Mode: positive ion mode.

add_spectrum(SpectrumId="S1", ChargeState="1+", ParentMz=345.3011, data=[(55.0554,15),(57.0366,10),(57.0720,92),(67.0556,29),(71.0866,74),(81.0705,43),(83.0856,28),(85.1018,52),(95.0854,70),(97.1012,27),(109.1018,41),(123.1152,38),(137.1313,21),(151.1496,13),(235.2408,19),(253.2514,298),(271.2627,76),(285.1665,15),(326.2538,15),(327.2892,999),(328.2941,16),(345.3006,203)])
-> Composition C20H41O4+; not identified further. Likely class: Glycerolipids. (p = 1.00). Observed at 189 s.

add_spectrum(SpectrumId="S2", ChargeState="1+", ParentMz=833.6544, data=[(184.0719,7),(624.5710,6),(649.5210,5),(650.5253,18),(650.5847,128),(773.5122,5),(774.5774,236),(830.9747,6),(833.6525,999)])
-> [M+Na]+ of SM 42:3;O2, C47H91N2O6P. (p = 0.96). Observed at 464 s.

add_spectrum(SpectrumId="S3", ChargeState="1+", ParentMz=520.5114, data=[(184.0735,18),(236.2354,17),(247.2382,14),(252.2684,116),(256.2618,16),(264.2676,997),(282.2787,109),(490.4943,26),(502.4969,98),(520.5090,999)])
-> Composition C34H66NO2+; not identified further. Likely class: Sphingolipids. (p = 1.00). Observed at 341 s.

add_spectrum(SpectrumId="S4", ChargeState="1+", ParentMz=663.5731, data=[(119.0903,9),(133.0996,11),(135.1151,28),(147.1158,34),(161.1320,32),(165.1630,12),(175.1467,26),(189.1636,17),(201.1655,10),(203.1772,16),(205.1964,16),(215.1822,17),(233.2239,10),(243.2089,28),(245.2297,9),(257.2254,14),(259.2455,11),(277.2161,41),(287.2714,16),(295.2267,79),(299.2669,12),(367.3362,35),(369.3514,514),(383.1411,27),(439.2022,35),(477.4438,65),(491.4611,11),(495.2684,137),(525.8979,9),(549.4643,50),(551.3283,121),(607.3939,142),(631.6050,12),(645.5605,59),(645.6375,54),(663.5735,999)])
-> C45H75O3+; most likely C45H74O3 as [M+H]+. No structure assigned. Likely class: Steroids and steroid derivatives. (p = 0.93). Observed at 512 s.

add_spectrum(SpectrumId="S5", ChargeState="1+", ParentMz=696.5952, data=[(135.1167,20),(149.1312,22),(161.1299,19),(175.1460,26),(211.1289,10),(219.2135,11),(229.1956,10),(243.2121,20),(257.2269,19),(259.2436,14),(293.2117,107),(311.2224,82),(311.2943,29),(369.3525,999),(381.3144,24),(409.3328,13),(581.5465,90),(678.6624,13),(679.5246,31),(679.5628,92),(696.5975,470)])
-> C45H78NO4+; most likely C45H74O4 as [M+NH4]+. No structure assigned. Likely class: Steroids and steroid derivatives. (p = 0.98). Observed at 530 s.

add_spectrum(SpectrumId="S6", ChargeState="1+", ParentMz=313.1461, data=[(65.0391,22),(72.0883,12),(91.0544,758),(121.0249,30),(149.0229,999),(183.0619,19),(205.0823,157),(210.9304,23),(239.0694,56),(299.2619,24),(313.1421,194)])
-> [M+H]+ of C19H20O4: Benzyl butyl phthalate, CCCCOC(=O)c1ccccc1C(=O)OCc1ccccc1, or an isomer much like it. Likely class: Benzene and substituted derivatives. (p = 0.96). Observed at 260 s.
Ranked candidates for C19H20O4 [M+H]+: Benzyl butyl phthalate, CCCCOC(=O)c1ccccc1C(=O)OCc1ccccc1 0.42; other 0.58

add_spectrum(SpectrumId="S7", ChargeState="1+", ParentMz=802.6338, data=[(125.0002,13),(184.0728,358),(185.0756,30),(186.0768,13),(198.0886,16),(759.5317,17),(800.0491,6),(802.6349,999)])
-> phosphatidylcholine; PC 37:1; C45H88NO8P; [M+H]+. Observed at 469 s.

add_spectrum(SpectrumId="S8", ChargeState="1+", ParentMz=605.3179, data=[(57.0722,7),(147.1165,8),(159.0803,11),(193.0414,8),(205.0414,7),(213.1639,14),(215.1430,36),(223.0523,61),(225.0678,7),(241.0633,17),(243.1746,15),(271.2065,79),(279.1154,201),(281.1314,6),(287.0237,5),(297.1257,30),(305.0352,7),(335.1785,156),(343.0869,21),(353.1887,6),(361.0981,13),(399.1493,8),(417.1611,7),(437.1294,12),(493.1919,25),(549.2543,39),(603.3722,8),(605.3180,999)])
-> [M+H]+ of Bis (2,4-di-tert-butylphenyl) pentaerythritol diphosphite (C33H50O6P2); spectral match. C(C)(C)(C)c1ccc(OP2OCC3(COP(Oc4ccc(C(C)(C)C)cc4C(C)(C)C)OC3)CO2)c(C(C)(C)C)c1. Observed at 446 s.

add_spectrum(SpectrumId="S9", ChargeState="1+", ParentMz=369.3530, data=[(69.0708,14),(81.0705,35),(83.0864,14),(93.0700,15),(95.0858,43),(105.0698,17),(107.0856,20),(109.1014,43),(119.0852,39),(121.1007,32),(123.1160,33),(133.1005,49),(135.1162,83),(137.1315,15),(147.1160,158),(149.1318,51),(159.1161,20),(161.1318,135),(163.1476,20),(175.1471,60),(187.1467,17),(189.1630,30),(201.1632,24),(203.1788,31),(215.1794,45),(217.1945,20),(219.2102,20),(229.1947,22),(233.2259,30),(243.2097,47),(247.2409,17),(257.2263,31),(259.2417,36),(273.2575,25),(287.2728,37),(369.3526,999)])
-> Composition C27H45+; not identified further. Likely class: Steroids and steroid derivatives. (p = 1.00). Observed at 511 s.

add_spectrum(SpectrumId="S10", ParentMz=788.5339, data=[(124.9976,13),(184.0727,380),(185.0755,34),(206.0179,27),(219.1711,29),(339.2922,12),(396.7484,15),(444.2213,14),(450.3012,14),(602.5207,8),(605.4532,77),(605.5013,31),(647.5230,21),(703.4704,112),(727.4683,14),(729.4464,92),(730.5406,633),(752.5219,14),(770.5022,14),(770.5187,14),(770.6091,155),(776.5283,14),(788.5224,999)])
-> Unassigned. Observed at 345 s.

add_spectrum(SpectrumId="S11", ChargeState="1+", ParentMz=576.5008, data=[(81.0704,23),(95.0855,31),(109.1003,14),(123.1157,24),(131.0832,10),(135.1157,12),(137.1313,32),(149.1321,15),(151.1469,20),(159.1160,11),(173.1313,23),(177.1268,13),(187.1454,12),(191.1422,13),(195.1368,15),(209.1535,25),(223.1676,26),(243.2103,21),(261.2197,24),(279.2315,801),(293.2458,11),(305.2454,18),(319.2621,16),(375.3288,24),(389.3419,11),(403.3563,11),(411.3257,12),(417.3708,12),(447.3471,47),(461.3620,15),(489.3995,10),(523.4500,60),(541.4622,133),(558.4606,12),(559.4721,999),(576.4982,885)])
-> C36H66NO4+; most likely C36H62O4 as [M+NH4]+. No structure assigned. (p = 0.98). Observed at 242 s.

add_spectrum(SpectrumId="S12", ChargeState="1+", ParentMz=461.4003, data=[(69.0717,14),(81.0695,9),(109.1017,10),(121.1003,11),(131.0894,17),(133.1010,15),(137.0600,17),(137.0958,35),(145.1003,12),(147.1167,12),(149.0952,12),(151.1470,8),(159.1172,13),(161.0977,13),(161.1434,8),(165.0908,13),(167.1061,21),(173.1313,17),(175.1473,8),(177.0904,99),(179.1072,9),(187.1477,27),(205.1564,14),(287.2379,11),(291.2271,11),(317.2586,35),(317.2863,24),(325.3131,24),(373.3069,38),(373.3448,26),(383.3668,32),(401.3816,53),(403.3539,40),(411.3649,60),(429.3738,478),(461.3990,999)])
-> C30H53O3+; most likely C30H52O3 as [M+H]+. No structure assigned. (p = 0.88). Observed at 311 s.
Ranked candidates for C30H52O3 [M+H]+: COC12OC(C)(CCCC(C)CCCC(C)CCCC(C)C)CCC1=C(C)C(=O)C(C)=C2C 0.23; COCc1c(C)c(C)c(O)c2c1OC(C)(CCCC(C)CCCC(C)CCCC(C)C)CC2 0.11; COCc1c(C)c2c(c(C)c1O)CCC(C)(CCCC(C)CCCC(C)CCCC(C)C)O2 0.06; COC1Cc2c(C)c(O)c(C)c(C)c2OC1(C)CCCC(C)CCCC(C)CCCC(C)C 0.06; COC(C)(CCCC(C)CCCC(C)CCCC(C)C)CCC1=C(C)C(=O)C(C)=C(C)C1=O 0.06; other 0.48

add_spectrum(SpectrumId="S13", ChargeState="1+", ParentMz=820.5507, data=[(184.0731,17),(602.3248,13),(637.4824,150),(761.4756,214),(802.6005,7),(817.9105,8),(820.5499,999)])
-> C44H80NNaO9P+; most likely C44H80NO9P as [M+Na]+. No structure assigned. Likely class: Glycerophospholipids. (p = 0.92). Observed at 279 s.

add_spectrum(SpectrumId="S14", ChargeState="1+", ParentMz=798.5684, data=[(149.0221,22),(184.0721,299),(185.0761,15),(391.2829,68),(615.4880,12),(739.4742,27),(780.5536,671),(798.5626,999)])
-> C44H81NO9P+; most likely C44H80NO9P as [M+H]+. No structure assigned. Likely class: Glycerophospholipids. (p = 0.91). Observed at 256 s.

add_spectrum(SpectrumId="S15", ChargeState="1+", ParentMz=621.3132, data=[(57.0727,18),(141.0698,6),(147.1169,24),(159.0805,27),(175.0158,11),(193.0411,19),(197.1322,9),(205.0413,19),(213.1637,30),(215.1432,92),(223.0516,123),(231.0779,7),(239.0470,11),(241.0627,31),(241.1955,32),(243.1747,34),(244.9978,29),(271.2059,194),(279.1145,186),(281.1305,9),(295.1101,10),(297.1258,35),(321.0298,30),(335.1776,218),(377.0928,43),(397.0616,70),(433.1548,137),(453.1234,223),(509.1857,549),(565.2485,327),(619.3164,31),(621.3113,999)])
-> C33H51O7P2+; most likely C33H50O7P2 as [M+H]+. No structure assigned. Likely class: Benzene and substituted derivatives. (p = 0.96). Observed at 288 s.
Ranked candidates for C33H50O7P2 [M+H]+: CC(C)(C)c1ccc(OP2OCC3(CO2)COP(=O)(Oc2ccc(C(C)(C)C)cc2C(C)(C)C)OC3)c(C(C)(C)C)c1 0.30; CC(C)(C)c1ccc(OP2(=O)OCC3(CO2)COP(=O)(c2ccc(C(C)(C)C)cc2C(C)(C)C)OC3)c(C(C)(C)C)c1 (in silico) 0.04; other 0.66

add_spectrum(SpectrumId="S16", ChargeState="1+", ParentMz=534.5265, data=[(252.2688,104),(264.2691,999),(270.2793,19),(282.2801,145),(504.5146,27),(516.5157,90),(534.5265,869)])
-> Level 3: Cer 18:1;O2/17:0 | C35H69NO3 | [M+H-H2O]+. Observed at 435 s.

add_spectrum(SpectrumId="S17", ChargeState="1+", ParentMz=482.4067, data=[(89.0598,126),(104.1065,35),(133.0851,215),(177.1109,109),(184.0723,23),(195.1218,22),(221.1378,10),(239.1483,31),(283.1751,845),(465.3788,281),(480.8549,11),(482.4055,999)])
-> C25H56NO7+; most likely C25H52O7 as [M+NH4]+. No structure assigned. Likely class: Organooxygen compounds. (p = 0.94). Observed at 130 s.
Ranked candidates for C25H52O7 [M+NH4]+: CCCCCCCCCCCCCOCCOCCOCCOCCOCCOCCO 0.22; CCCCCCCCCCCC(C)OCCOCCOCCOCCOCCOCCO (in silico) 0.10; other 0.68

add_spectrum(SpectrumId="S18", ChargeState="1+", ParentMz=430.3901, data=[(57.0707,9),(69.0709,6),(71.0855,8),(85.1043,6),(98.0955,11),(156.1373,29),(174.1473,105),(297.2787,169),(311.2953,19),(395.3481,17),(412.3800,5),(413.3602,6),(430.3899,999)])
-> Composition C25H52NO4+; not identified further. Likely class: Fatty Acyls. (p = 0.98). Observed at 244 s.

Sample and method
Run type: pooled QC
Study: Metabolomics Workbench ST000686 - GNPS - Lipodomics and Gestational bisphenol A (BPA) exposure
